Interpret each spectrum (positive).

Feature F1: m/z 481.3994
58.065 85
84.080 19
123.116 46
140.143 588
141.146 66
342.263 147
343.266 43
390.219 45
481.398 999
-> Composition C28H53N2O4+; not identified further. Class: Fatty Acyls. Observed at 5.1 min.
Annotated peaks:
  58.065 = C3H8N+
  123.116 = C9H15+
  140.143 = C9H18N+
  342.263 = C19H36NO4+
  481.398 = C28H53N2O4+ precursor

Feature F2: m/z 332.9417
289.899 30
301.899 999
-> No annotation. Observed at 5.2 min.

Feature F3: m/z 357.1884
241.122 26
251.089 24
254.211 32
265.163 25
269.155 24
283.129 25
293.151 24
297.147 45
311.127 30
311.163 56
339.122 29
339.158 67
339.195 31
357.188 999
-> No annotation. Observed at 5.2 min.

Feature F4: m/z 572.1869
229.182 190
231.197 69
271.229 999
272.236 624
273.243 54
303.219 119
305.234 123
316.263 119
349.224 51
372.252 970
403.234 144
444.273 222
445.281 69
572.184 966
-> Unknown. Observed at 5.3 min.

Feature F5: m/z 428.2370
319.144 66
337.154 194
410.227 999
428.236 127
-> No annotation. Observed at 5.4 min.

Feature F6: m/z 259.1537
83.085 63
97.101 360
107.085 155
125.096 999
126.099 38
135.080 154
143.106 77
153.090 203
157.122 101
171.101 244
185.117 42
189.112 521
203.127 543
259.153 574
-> Composition C13H23O5+; not identified further. Observed at 5.5 min.
Annotated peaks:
  83.085 = C6H11+
  97.101 = C7H13+
  107.085 = C8H11+
  125.096 = C8H13O+
  135.080 = C9H11O+
  143.106 = C8H15O2+
  153.090 = C9H13O2+
  157.122 = C9H17O2+
  171.101 = C9H15O3+ loss of C4H8O2
  185.117 = C10H17O3+ loss of C3H6O2
  189.112 = C9H17O4+ loss of C4H6O
  203.127 = C10H19O4+ loss of C3H4O
  259.153 = C13H23O5+ precursor

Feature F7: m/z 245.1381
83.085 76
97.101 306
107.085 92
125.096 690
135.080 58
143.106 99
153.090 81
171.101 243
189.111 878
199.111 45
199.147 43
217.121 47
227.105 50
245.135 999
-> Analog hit: Diethyl 2-methyl-3-oxosuccinate | CCOC(=O)C(=O)C(C)C(=O)OCC | [M+H]+ | delta +42.0470 | +C3H6. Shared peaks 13, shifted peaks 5. So [M+H]+ of C12H20O5. Treat the relationship as a lead only. Observed at 5.7 min.
Annotated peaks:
  83.085 = C6H11+
  97.101 = C7H13+
  107.085 = C8H11+
  125.096 = C8H13O+
  135.080 = C9H11O+
  153.090 = C9H13O2+ loss of C3H8O3
  171.101 = C9H15O3+ loss of C3H6O2
  189.111 = C9H17O4+ loss of C3H4O
  245.135 = C12H21O5+ precursor

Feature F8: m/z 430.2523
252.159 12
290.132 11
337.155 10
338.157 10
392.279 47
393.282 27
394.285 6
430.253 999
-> Not annotated. Observed at 5.9 min.

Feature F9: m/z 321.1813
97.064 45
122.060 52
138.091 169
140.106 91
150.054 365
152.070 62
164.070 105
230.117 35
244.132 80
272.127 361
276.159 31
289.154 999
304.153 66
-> Composition C17H25N2O4+; not identified further. Observed at 6.0 min.
Annotated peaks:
  97.064 = C6H9O+
  122.060 = C7H8NO+
  138.091 = C8H12NO+
  140.106 = C8H14NO+
  150.054 = C8H8NO2+
  152.070 = C8H10NO2+
  164.070 = C9H10NO2+
  244.132 = C15H18NO2+ loss of C2H7NO2
  272.127 = C16H18NO3+ loss of CH7NO
  289.154 = C16H21N2O3+ loss of CH4O
  304.153 = C17H22NO4+ loss of NH3

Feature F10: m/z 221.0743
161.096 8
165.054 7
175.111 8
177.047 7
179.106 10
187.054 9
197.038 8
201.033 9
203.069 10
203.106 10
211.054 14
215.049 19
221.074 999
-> Unassigned. Observed at 6.1 min.

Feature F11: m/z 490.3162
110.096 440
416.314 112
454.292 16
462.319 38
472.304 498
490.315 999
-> Composition C28H44NO6+; not identified further. Observed at 6.1 min.
Annotated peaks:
  110.096 = C7H12N+
  416.314 = C26H42NO3+ loss of C2H2O3
  462.319 = C27H44NO5+ loss of CO
  472.304 = C28H42NO5+ loss of H2O
  490.315 = C28H44NO6+ precursor

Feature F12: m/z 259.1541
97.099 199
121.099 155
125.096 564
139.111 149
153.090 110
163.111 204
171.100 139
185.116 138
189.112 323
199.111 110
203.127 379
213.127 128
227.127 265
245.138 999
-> Composition C13H23O5+; not identified further. Observed at 6.2 min.
Annotated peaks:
  125.096 = C8H13O+
  139.111 = C9H15O+
  153.090 = C9H13O2+
  163.111 = C11H15O+ loss of C2H8O4
  171.100 = C9H15O3+ loss of C4H8O2
  185.116 = C10H17O3+ loss of C3H6O2
  189.112 = C9H17O4+ loss of C4H6O
  203.127 = C10H19O4+ loss of C3H4O
  227.127 = C12H19O4+ loss of CH4O
  245.138 = C12H21O5+ loss of CH2

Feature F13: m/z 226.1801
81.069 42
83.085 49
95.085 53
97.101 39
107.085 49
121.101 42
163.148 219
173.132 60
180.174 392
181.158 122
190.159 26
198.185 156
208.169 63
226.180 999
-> Composition C13H24NO2+; not identified further. Observed at 6.4 min.
Annotated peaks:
  81.069 = C6H9+
  83.085 = C6H11+
  95.085 = C7H11+
  97.101 = C7H13+
  107.085 = C8H11+
  121.101 = C9H13+
  163.148 = C12H19+ loss of CH5NO2
  173.132 = C13H17+ loss of 2 H2O + NH3
  180.174 = C12H22N+ loss of CH2O2
  181.158 = C12H21O+ loss of CH3NO
  190.159 = C13H20N+ loss of 2 H2O
  198.185 = C12H24NO+ loss of CO
  208.169 = C13H22NO+ loss of H2O
  226.180 = C13H24NO2+ precursor

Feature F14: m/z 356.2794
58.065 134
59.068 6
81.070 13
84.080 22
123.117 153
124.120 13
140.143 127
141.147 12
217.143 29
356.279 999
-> Composition C20H38NO4+; not identified further. Class: Fatty Acyls. Observed at 6.5 min.
Annotated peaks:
  58.065 = C3H8N+
  81.070 = C6H9+
  84.080 = C5H10N+
  123.117 = C9H15+
  140.143 = C9H18N+
  217.143 = C11H21O4+
  356.279 = C20H38NO4+ precursor

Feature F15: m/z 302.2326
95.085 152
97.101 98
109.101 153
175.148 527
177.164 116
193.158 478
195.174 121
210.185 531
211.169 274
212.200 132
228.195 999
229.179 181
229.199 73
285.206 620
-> Composition C16H32NO4+; not identified further. Observed at 6.5 min.
Annotated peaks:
  95.085 = C7H11+
  97.101 = C7H13+
  109.101 = C8H13+
  175.148 = C13H19+
  177.164 = C13H21+
  193.158 = C13H21O+
  195.174 = C13H23O+
  210.185 = C13H24NO+ loss of C3H8O3
  211.169 = C13H23O2+ loss of C3H9NO2
  212.200 = C13H26NO+ loss of C3H6O3
  228.195 = C13H26NO2+ loss of C3H6O2
  229.179 = C13H25O3+ loss of C3H7NO
  285.206 = C16H29O4+ loss of NH3

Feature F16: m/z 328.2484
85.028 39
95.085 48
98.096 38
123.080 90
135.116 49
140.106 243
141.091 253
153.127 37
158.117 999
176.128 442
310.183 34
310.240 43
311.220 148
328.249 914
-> C18H33NO4, [M+H]+: CC(C)CC1NC(=O)CCCCCCCC(C)OC(=O)CC1O or an isomer (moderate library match). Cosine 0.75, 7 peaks. Observed at 6.7 min.
Annotated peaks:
  123.080 = C8H11O+
  135.116 = C10H15+
  140.106 = C8H14NO+
  158.117 = C8H16NO2+
  176.128 = C8H18NO3+
  328.249 = C18H34NO4+ precursor

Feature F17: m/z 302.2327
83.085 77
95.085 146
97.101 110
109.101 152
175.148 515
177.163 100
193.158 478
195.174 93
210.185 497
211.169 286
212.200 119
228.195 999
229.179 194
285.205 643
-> Composition C16H32NO4+; not identified further. Observed at 6.7 min.
Annotated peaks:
  83.085 = C6H11+
  95.085 = C7H11+
  97.101 = C7H13+
  109.101 = C8H13+
  175.148 = C13H19+
  177.163 = C13H21+
  193.158 = C13H21O+
  195.174 = C13H23O+
  210.185 = C13H24NO+ loss of C3H8O3
  211.169 = C13H23O2+ loss of C3H9NO2
  212.200 = C13H26NO+ loss of C3H6O3
  228.195 = C13H26NO2+ loss of C3H6O2
  229.179 = C13H25O3+ loss of C3H7NO
  285.205 = C16H29O4+ loss of NH3

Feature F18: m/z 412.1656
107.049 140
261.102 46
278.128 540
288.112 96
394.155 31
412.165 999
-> Level 2: Coelenteramide | C25H21N3O3 | [M+H]+ | OC(Cc1ccc(O)cc1)=Nc1ncc(-c2ccc(O)cc2)nc1Cc1ccccc1. (Benzene and substituted derivatives). Observed at 6.9 min.
Annotated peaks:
  107.049 = C7H7O+ hydroxybenzyl
  261.102 = C17H13N2O+ (*c1ncc(-c2ccc(O)cc2)nc1Cc1ccccc1)
  278.128 = C17H16N3O+
  288.112 = C18H14N3O+
  412.165 = C25H22N3O3+ precursor

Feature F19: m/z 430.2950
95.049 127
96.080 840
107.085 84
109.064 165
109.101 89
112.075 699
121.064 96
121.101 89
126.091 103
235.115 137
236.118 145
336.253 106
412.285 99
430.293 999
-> Composition C26H40NO4+; not identified further. Observed at 7.0 min.
Annotated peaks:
  95.049 = C6H7O+
  96.080 = C6H10N+
  107.085 = C8H11+
  109.064 = C7H9O+
  109.101 = C8H13+
  112.075 = C6H10NO+
  121.064 = C8H9O+
  121.101 = C9H13+
  126.091 = C7H12NO+
  336.253 = C20H34NO3+ loss of C6H6O
  430.293 = C26H40NO4+ precursor

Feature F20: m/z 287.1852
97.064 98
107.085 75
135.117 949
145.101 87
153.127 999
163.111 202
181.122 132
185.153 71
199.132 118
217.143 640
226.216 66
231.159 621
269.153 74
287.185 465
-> Composition C15H27O5+; not identified further. Observed at 7.1 min.
Annotated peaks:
  97.064 = C6H9O+
  107.085 = C8H11+
  135.117 = C10H15+
  145.101 = C11H13+
  153.127 = C10H17O+
  181.122 = C11H17O2+
  185.153 = C11H21O2+
  199.132 = C11H19O3+ loss of C4H8O2
  217.143 = C11H21O4+ loss of C4H6O
  231.159 = C12H23O4+ loss of C3H4O
  287.185 = C15H27O5+ precursor

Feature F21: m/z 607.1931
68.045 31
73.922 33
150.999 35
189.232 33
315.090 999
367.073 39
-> Unknown. Observed at 7.4 min.

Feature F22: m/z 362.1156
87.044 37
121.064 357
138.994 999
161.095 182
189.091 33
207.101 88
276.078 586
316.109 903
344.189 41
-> C19H20ClNO4, seen as [M+H]+. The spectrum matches bezafibrate, C(C)(C)(Oc1ccc(CCNC(=O)c2ccc(Cl)cc2)cc1)C(=O)O (MSI level 2). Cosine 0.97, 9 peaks. Observed at 7.6 min.
Annotated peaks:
  87.044 = C4H7O2+ (*C(C)(C)C(=O)O)
  121.064 = C8H9O+
  138.994 = C7H4ClO+ (*C(=O)c1ccc(Cl)cc1)
  161.095 = C11H13O+
  189.091 = C12H13O2+
  207.101 = C12H15O3+ (*CCc1ccc(OC(C)(C)C(=O)O)cc1)
  276.078 = C15H15ClNO2+ (*Oc1ccc(CCNC(=O)c2ccc(Cl)cc2)cc1)
  316.109 = C18H19ClNO2+ loss of CH2O2

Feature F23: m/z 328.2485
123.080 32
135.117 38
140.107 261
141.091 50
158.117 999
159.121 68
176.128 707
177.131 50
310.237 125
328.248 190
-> [M+H]+ of C18H33NO4; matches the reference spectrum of CC(C)CC1NC(=O)CCCCCCCC(C)OC(=O)CC1O. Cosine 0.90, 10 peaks. Observed at 7.9 min.
Annotated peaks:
  123.080 = C8H11O+
  135.117 = C10H15+
  140.107 = C8H14NO+
  158.117 = C8H16NO2+
  176.128 = C8H18NO3+
  310.237 = C18H32NO3+ loss of H2O
  328.248 = C18H34NO4+ precursor

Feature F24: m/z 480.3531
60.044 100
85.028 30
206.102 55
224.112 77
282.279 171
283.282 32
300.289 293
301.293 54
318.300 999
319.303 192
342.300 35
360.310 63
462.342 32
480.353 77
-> Composition C24H50NO8+; not identified further. Observed at 8.0 min.
Annotated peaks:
  60.044 = C2H6NO+
  206.102 = C8H16NO5+
  224.112 = C8H18NO6+
  282.279 = C18H36NO+
  300.289 = C18H38NO2+
  318.300 = C18H40NO3+
  360.310 = C20H42NO4+
  480.353 = C24H50NO8+ precursor

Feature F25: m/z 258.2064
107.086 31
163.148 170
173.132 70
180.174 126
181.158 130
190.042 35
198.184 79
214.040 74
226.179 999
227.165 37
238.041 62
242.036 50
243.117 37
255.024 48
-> Composition C14H28NO3+; not identified further. Observed at 8.0 min.
Annotated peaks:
  163.148 = C12H19+ loss of C2H9NO3
  173.132 = C13H17+ loss of CH11NO3
  180.174 = C12H22N+ loss of C2H6O3
  181.158 = C12H21O+ loss of C2H7NO2
  198.184 = C12H24NO+ loss of C2H4O2
  226.179 = C13H24NO2+ loss of CH4O

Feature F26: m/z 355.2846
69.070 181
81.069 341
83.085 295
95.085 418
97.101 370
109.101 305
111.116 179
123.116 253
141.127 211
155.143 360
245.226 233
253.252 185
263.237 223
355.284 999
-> Composition C21H39O4+; not identified further. Observed at 8.5 min.
Annotated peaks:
  69.070 = C5H9+
  81.069 = C6H9+
  83.085 = C6H11+
  95.085 = C7H11+
  97.101 = C7H13+
  109.101 = C8H13+
  111.116 = C8H15+
  123.116 = C9H15+
  141.127 = C9H17O+
  155.143 = C10H19O+
  245.226 = C18H29+
  253.252 = C17H33O+
  263.237 = C18H31O+ loss of C3H8O3
  355.284 = C21H39O4+ precursor

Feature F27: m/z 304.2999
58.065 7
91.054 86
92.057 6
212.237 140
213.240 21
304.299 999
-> Benzododecinium, CCCCCCCCCCCC[N+](C)(C)Cc1ccccc1 or a close isomer (C21H38N, [M]+). Class: Benzene and substituted derivatives. Observed at 8.7 min.
Chance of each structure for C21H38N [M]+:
  Benzododecinium, CCCCCCCCCCCC[N+](C)(C)Cc1ccccc1 93%
  not listed 7%
Annotated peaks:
  58.065 = C3H8N+
  91.054 = C7H7+
  212.237 = C14H30N+ loss of C7H8
  304.299 = C21H38N+ precursor

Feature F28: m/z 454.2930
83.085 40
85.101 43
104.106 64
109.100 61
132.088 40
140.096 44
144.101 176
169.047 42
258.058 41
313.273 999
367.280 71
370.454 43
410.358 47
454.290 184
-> Lipid: LPE 16:0 (C21H44NO7P, [M+H]+). Observed at 9.2 min.
Annotated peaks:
  85.101 = C6H13+
  109.100 = C8H13+
  144.101 = C7H14NO2+
  313.273 = C19H37O3+
  454.290 = C21H45NO7P+ precursor

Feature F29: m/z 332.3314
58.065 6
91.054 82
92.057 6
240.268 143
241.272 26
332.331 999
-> Benzyl-dimethyl-tetradecylammonium, CCCCCCCCCCCCCC[N+](C)(C)Cc1ccccc1 or a close isomer (C23H42N, [M]+). Class: Benzene and substituted derivatives. Observed at 9.2 min.
Chance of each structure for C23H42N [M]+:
  Benzyl-dimethyl-tetradecylammonium, CCCCCCCCCCCCCC[N+](C)(C)Cc1ccccc1 96%
  not listed 4%
Annotated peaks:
  58.065 = C3H8N+
  91.054 = C7H7+
  240.268 = C16H34N+ loss of C7H8
  332.331 = C23H42N+ precursor

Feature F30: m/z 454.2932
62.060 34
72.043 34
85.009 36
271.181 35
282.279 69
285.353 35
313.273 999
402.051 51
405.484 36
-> [M+H]+ of LPE 16:0, C21H44NO7P (rule-based lipid annotation). The spectrum gives chain length, not branching or attachment site. Observed at 9.3 min.
Annotated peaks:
  282.279 = C18H36NO+
  313.273 = C19H37O3+

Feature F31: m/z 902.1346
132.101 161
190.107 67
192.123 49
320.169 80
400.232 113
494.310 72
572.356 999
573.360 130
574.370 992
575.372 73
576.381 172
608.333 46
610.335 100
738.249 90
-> Unknown. Observed at 9.4 min.

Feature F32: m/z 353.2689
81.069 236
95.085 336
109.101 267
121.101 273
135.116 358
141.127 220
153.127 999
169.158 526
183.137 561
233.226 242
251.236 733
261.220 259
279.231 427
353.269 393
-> Level 3: related to the [M+H-H2O]+ ion of 8-hydroxy-8-(3-octyloxiran-2-yl)octanoic acid, CCCCCCCCC1OC1C(O)CCCCCCC(=O)O, with +C3H4O (+56.0262 Da). 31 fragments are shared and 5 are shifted. That gives C21H37O4+. The link is tentative. Observed at 9.5 min.
Annotated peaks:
  81.069 = C6H9+
  95.085 = C7H11+
  109.101 = C8H13+
  121.101 = C9H13+
  135.116 = C10H15+
  141.127 = C9H17O+
  153.127 = C10H17O+
  183.137 = C11H19O2+
  233.226 = C17H29+
  251.236 = C17H31O+
  261.220 = C18H29O+ loss of C3H8O3
  279.231 = C18H31O2+ loss of C3H6O2
  353.269 = C21H37O4+ precursor

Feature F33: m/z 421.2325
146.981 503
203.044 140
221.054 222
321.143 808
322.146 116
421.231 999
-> Likely formula C18H39O7P ([M+Na]+, ion C18H39NaO7P+). Class: Organic phosphoric acids and derivatives. Observed at 9.6 min.
Chance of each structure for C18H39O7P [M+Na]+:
  Tri(butoxyethyl)phosphate, CCCCOCCOP(=O)(OCCOCCCC)OCCOCCCC 17%
  not listed 83%
Annotated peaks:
  146.981 = C2H5NaO4P+
  203.044 = C6H13NaO4P+
  221.054 = C6H15NaO5P+
  321.143 = C12H27NaO6P+
  421.231 = C18H39NaO7P+ precursor

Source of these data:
Source given for the study: environmental samples
Acquired on: LTQ Orbitrap Elite
Sample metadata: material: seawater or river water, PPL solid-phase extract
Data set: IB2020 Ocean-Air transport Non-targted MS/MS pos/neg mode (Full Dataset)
